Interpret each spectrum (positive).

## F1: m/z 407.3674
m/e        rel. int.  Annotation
69.0707    34         C5H9+
81.0706    59         C6H9+
93.0706    27         C7H9+
95.0861    88         C7H11+
105.0703   26         C8H9+
107.0860   47         C8H11+
109.1016   75         C8H13+
119.0859   36         C9H11+
121.1015   34         C9H13+
123.1172   39         C9H15+
133.1011   26         C10H13+
147.1169   29         C11H15+
189.1640   99         C14H21+
407.3682   100        precursor
Interpretation: Composition C30H47+; not identified further. (p = 0.97). Collision energy 27.5.

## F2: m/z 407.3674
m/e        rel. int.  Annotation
69.0707    44         C5H9+
81.0706    86         C6H9+
93.0705    28         C7H9+
95.0862    58         C7H11+
105.0704   27         C8H9+
107.0860   39         C8H11+
109.1016   46         C8H13+
119.0859   27         C9H11+
121.1015   30         C9H13+
133.1014   21         C10H13+
135.1169   23         C10H15+
147.1171   24         C11H15+
159.1172   27         C12H15+
407.3674   100        precursor
Interpretation: Composition C30H47+; not identified further. (p = 0.97). Collision energy 27.5.

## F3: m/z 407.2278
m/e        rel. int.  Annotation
83.0499    26         C5H7O+
93.0704    28         C7H9+
95.0863    27         C7H11+
107.0860   41         C8H11+
121.1015   31         C9H13+
133.1015   27         C10H13+
149.0965   56         C10H13O+
149.1329   22         C11H17+
179.1435   36         C12H19O+
191.1431   31         C13H19O+
197.1535   28         C12H21O2+
209.1538   100        C13H21O2+ (loss of C6H14O7)
210.1576   33
227.1645   77         C13H23O3+ (loss of C6H12O6)
Interpretation: C19H35O9+; most likely C19H34O9 as [M+H]+. No structure assigned. (p = 0.94). Collision energy 27.5.

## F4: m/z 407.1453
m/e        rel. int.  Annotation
71.0501    18         C4H7O+
85.0292    29         C4H5O2+
241.0976   15         C14H13N2O2+ (loss of C5H10O6)
269.0924   30         C15H13N2O3+ (loss of C4H10O5)
279.0765   17         C16H11N2O3+ (loss of C3H12O5)
283.1084   14         C16H15N2O3+ (loss of C3H8O5)
293.0923   16         C17H13N2O3+ (loss of C2H10O5)
297.0877   37         C16H13N2O4+ (loss of C3H10O4)
315.0980   18         C16H15N2O5+ (loss of C3H8O3)
317.1130   18         C16H17N2O5+ (loss of C3H6O3)
339.0981   24         C18H15N2O5+ (loss of CH8O3)
345.1080   19         C17H17N2O6+ (loss of C2H6O2)
389.1346   100        C19H21N2O7+ (loss of H2O)
407.1448   96         precursor
Interpretation: C19H23N2O8+; most likely C19H22N2O8 as [M+H]+. No structure assigned. (p = 0.85). Collision energy 27.5.

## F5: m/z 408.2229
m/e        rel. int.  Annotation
67.0551    8          C5H7+
69.0707    6          C5H9+
81.0706    32         C6H9+
85.0291    14         C4H5O2+
91.0548    8          C7H7+
105.0703   17         C8H9+
119.0859   13         C9H11+
121.1015   13         C9H13+
123.1171   21         C9H15+
147.1169   50         C11H15+
165.1275   36         C11H17O+
183.1381   12         C11H19O2+
211.1329   11         C12H19O3+ (loss of C6H15NO6)
229.1435   100        C12H21O4+ (loss of C6H13NO5)
Interpretation: C18H34NO9+; most likely C18H30O9 as [M+NH4]+. No structure assigned. (p = 0.99). Collision energy 27.5.

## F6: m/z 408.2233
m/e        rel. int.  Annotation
69.0708    8          C5H9+
85.0291    8          C4H5O2+
91.0549    9          C7H7+
93.0706    9          C7H9+
95.0498    10         C6H7O+
105.0704   10         C8H9+
109.0652   8          C7H9O+
133.1014   56         C10H13+
147.1168   12         C11H15+
151.1119   36         C10H15O+
155.0707   8
193.1227   29         C12H17O2+
211.1331   100        C12H19O3+ (loss of C6H15NO6)
229.1437   30         C12H21O4+ (loss of C6H13NO5)
Interpretation: Level 3: related to the [M+NH4]+ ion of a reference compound, CC(=O)CCC1=C(C)C(OC2OC(CO)C(O)C(O)C2O)C(O)CC1(C)C, with +O -CH2 (+1.9793 Da). 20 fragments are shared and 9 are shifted. Likely C18H30O9, observed as [M+NH4]+. Treat the relationship as a lead only. Collision energy 27.5.

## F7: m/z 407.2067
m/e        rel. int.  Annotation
81.0706    68         C6H9+
93.0705    100        C7H9+
95.0497    44         C6H7O+
95.0861    98         C7H11+
105.0704   70         C8H9+
107.0860   75         C8H11+
111.0809   45         C7H11O+
119.0859   70         C9H11+
121.1015   69         C9H13+
133.1014   67         C10H13+
145.1013   43         C11H13+
159.1168   76         C12H15+
187.1482   77         C14H19+
407.2067   58         precursor
Interpretation: C22H31O7+; most likely C22H30O7 as [M+H]+. No structure assigned. (p = 0.84). Collision energy 27.5.

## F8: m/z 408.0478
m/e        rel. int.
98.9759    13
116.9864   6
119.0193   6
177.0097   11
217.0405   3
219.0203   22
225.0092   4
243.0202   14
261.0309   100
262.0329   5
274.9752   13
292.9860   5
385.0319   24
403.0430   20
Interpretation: Not annotated. Collision energy 27.5.

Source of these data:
Source given for the study: Biancaea decapetala
Mass spectrometer: Q Exactive
Data set: Reference metabolome of Biancaea decapetala, several tissues, redundant spectra removed
